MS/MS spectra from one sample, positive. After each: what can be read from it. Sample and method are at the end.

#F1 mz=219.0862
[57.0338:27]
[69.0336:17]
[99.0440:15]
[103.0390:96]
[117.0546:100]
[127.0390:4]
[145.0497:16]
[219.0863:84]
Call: Likely formula C9H14O6 ([M+H]+, ion C9H15O6+). Confidence 0.74. RT 1.7 min.
Fragment ions: 57.0338 = C3H5O+; 69.0336 = C4H5O+; 99.0440 = C5H7O2+; 103.0390 = C4H7O3+; 117.0546 = C5H9O3+; 127.0390 = C6H7O3+ loss of C3H8O3; 145.0497 = C6H9O4+ loss of C3H6O2; 219.0863 = C9H15O6+ (precursor)

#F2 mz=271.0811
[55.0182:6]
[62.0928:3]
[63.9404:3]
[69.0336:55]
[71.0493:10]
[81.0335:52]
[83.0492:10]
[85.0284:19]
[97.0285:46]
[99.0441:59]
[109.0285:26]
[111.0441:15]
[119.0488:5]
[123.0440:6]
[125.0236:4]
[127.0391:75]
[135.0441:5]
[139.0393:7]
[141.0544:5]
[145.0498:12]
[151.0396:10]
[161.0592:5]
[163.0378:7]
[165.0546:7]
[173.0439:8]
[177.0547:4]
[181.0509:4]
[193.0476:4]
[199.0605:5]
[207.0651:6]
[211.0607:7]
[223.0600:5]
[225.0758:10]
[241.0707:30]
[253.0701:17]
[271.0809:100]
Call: The ion is C12H15O7+. Confidence 0.99. RT 1.8 min.
Fragment ions: 55.0182 = C3H3O+; 69.0336 = C4H5O+; 71.0493 = C4H7O+; 81.0335 = C5H5O+; 83.0492 = C5H7O+; 85.0284 = C4H5O2+; 97.0285 = C5H5O2+; 99.0441 = C5H7O2+; 109.0285 = C6H5O2+; 111.0441 = C6H7O2+; 119.0488 = C8H7O+; 123.0440 = C7H7O2+; 125.0236 = C6H5O3+; 127.0391 = C6H7O3+; 135.0441 = C8H7O2+; 139.0393 = C7H7O3+; 141.0544 = C7H9O3+; 145.0498 = C6H9O4+; 151.0396 = C8H7O3+; 161.0592 = C10H9O2+; 165.0546 = C9H9O3+; 173.0439 = C7H9O5+ loss of C5H6O2; 177.0547 = C10H9O3+ loss of C2H6O4; 199.0605 = C9H11O5+ loss of C3H4O2; 207.0651 = C11H11O4+ loss of CH2O2 + H2O; 211.0607 = C10H11O5+ loss of C2H4O2; 223.0600 = C11H11O5+ loss of CH4O2; 225.0758 = C11H13O5+ loss of CH2O2; 241.0707 = C11H13O6+ loss of CH2O; 253.0701 = C12H13O6+ loss of H2O; 271.0809 = C12H15O7+ (precursor)

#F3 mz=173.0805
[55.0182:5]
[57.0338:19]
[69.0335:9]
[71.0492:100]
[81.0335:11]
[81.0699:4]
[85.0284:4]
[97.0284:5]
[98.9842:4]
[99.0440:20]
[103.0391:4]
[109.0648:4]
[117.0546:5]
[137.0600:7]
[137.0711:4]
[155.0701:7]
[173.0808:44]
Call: The ion is C8H13O4+. Confidence 0.99. RT 1.8 min.
Fragment ions: 55.0182 = C3H3O+; 57.0338 = C3H5O+; 69.0335 = C4H5O+; 71.0492 = C4H7O+; 81.0335 = C5H5O+ loss of C3H8O3; 81.0699 = C6H9+ loss of C2H4O4; 85.0284 = C4H5O2+ loss of C4H8O2; 97.0284 = C5H5O2+ loss of C3H8O2; 99.0440 = C5H7O2+ loss of C3H6O2; 103.0391 = C4H7O3+ loss of C4H6O; 109.0648 = C7H9O+ loss of CH2O2 + H2O; 117.0546 = C5H9O3+ loss of C3H4O; 137.0600 = C8H9O2+ loss of 2 H2O; 155.0701 = C8H11O3+ loss of H2O; 173.0808 = C8H13O4+ (precursor)

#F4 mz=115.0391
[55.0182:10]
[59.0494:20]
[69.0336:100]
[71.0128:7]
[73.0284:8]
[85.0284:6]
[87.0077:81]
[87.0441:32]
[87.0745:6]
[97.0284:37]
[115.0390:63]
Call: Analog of 4-Hydroxy-6-methyl-2-pyrone (Cc1cc(O)cc(=O)o1); mass difference -12.0000, -C. Formula C5H6O3, [M+H]+. The link is tentative. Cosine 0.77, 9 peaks. RT 1.8 min.
Fragment ions: 55.0182 = C3H3O+ loss of C2H4O2; 59.0494 = C3H7O+ loss of C2O2; 69.0336 = C4H5O+ loss of CH2O2; 73.0284 = C3H5O2+ loss of C2H2O; 85.0284 = C4H5O2+ loss of CH2O; 87.0077 = C3H3O3+ loss of C2H4; 87.0441 = C4H7O2+ loss of CO; 97.0284 = C5H5O2+ loss of H2O; 115.0390 = C5H7O3+ (precursor)

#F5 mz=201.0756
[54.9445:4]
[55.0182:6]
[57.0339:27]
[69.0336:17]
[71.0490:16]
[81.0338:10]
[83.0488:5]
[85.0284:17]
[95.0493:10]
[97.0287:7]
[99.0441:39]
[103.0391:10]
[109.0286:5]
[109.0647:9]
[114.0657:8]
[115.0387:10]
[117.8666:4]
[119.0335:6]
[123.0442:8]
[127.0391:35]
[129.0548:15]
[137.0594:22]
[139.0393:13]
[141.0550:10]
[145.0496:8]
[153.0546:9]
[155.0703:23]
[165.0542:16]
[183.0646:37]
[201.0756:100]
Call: The ion is C9H13O5+. Confidence 0.99. RT 1.8 min.
Fragment ions: 55.0182 = C3H3O+; 57.0339 = C3H5O+; 69.0336 = C4H5O+; 71.0490 = C4H7O+; 81.0338 = C5H5O+; 83.0488 = C5H7O+; 85.0284 = C4H5O2+; 95.0493 = C6H7O+; 97.0287 = C5H5O2+; 99.0441 = C5H7O2+; 103.0391 = C4H7O3+ loss of C5H6O2; 109.0286 = C6H5O2+ loss of C3H8O3; 109.0647 = C7H9O+ loss of C2H4O4; 115.0387 = C5H7O3+ loss of C4H6O2; 119.0335 = C4H7O4+ loss of C5H6O; 123.0442 = C7H7O2+ loss of C2H6O3; 127.0391 = C6H7O3+ loss of C3H6O2; 129.0548 = C6H9O3+ loss of C3H4O2; 137.0594 = C8H9O2+ loss of CH2O2 + H2O; 139.0393 = C7H7O3+ loss of C2H6O2; 141.0550 = C7H9O3+ loss of C2H4O2; 145.0496 = C6H9O4+ loss of C3H4O; 153.0546 = C8H9O3+ loss of CH4O2; 155.0703 = C8H11O3+ loss of CH2O2; 165.0542 = C9H9O3+ loss of 2 H2O; 183.0646 = C9H11O4+ loss of H2O; 201.0756 = C9H13O5+ (precursor)

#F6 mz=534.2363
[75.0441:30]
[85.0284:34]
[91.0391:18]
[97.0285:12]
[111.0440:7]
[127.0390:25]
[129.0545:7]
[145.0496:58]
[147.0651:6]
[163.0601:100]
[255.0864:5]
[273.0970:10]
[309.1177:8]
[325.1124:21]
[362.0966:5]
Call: Likely formula C20H36O15 ([M+NH4]+, ion C20H40NO15+). Likely class: Organooxygen compounds. Confidence 0.99. RT 1.9 min.
Fragment ions: 75.0441 = C3H7O2+; 85.0284 = C4H5O2+; 91.0391 = C3H7O3+; 97.0285 = C5H5O2+; 111.0440 = C6H7O2+; 127.0390 = C6H7O3+; 129.0545 = C6H9O3+; 145.0496 = C6H9O4+; 147.0651 = C6H11O4+; 163.0601 = C6H11O5+; 255.0864 = C12H15O6+; 273.0970 = C12H17O7+; 309.1177 = C12H21O9+; 325.1124 = C12H21O10+

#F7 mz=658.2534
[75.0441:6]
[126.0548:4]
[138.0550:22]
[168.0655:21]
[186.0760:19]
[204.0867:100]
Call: [M+H-H2O]+ of C26H45NO19: Glycan Le-Y Tetra, CC(=O)NC1C(O)OC(CO)C(OC2OC(CO)C(O)C(O)C2OC2OC(C)C(O)C(O)C2O)C1OC1OC(C)C(O)C(O)C1O, or an isomer much like it. Confidence 0.93. RT 1.9 min.
Fragment ions: 75.0441 = C3H7O2+; 126.0548 = C6H8NO2+; 138.0550 = C7H8NO2+; 168.0655 = C8H10NO3+; 186.0760 = C8H12NO4+; 204.0867 = C8H14NO5+

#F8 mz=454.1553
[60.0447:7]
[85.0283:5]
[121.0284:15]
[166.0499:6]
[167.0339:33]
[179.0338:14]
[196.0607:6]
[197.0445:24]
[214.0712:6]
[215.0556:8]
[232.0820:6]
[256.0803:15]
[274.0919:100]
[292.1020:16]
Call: The ion is C17H28NO13+. Likely class: Organooxygen compounds. Confidence 0.92. RT 1.9 min.
Fragment ions: 60.0447 = C2H6NO+; 85.0283 = C4H5O2+; 121.0284 = C7H5O2+; 166.0499 = C8H8NO3+; 167.0339 = C8H7O4+; 179.0338 = C9H7O4+; 196.0607 = C9H10NO4+; 197.0445 = C9H9O5+; 214.0712 = C9H12NO5+; 215.0556 = C9H11O6+; 232.0820 = C9H14NO6+; 274.0919 = C11H16NO7+; 292.1020 = C11H18NO8+

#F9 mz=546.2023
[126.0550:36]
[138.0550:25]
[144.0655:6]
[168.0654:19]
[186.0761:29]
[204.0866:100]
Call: The ion is C20H36NO16+. Likely class: Organooxygen compounds. Confidence 1.00. RT 1.9 min.
Fragment ions: 126.0550 = C6H8NO2+; 138.0550 = C7H8NO2+; 144.0655 = C6H10NO3+; 168.0654 = C8H10NO3+; 186.0761 = C8H12NO4+; 204.0866 = C8H14NO5+

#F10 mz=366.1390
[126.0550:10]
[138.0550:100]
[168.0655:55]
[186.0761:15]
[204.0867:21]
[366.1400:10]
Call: The ion is C14H24NO10+. Likely class: Organooxygen compounds. Confidence 1.00. RT 2.0 min.
Fragment ions: 126.0550 = C6H8NO2+; 138.0550 = C7H8NO2+; 168.0655 = C8H10NO3+; 186.0761 = C8H12NO4+; 204.0867 = C8H14NO5+; 366.1400 = C14H24NO10+ (precursor)

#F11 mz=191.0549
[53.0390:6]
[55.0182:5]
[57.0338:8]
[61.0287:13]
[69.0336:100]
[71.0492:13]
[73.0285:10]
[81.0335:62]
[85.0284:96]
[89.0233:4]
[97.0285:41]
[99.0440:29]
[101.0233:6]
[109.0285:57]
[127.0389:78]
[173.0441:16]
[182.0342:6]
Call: Level 3: related to the [M+H]+ ion of Glucono-1,5-lactone, O=C1OC(CO)C(O)C(O)C1O, with +C (+12.0000 Da). That gives C7H10O6 ([M+H]+). The link is tentative. RT 2.0 min.
Fragment ions: 53.0390 = C4H5+; 55.0182 = C3H3O+; 57.0338 = C3H5O+; 61.0287 = C2H5O2+; 69.0336 = C4H5O+; 71.0492 = C4H7O+; 73.0285 = C3H5O2+; 81.0335 = C5H5O+; 85.0284 = C4H5O2+; 89.0233 = C3H5O3+; 97.0285 = C5H5O2+ loss of C2H6O4; 99.0440 = C5H7O2+ loss of C2H4O4; 109.0285 = C6H5O2+ loss of CH6O4; 127.0389 = C6H7O3+ loss of CH2O2 + H2O

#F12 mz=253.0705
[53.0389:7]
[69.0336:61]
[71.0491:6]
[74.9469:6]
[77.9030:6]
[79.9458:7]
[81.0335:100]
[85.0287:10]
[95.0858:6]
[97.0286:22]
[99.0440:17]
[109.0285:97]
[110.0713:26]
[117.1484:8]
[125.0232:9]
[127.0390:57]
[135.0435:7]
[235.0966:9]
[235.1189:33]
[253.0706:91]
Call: The ion is C12H13O6+. Confidence 0.94. RT 2.1 min.
Fragment ions: 53.0389 = C4H5+; 69.0336 = C4H5O+; 71.0491 = C4H7O+; 81.0335 = C5H5O+; 85.0287 = C4H5O2+; 97.0286 = C5H5O2+; 99.0440 = C5H7O2+; 109.0285 = C6H5O2+; 125.0232 = C6H5O3+; 127.0390 = C6H7O3+; 135.0435 = C8H7O2+; 253.0706 = C12H13O6+ (precursor)

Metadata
Organism: Homo sapiens
Sample: method: LC-MS/MS positive, data-dependent MS2 setting IE0; material: breast milk
Title: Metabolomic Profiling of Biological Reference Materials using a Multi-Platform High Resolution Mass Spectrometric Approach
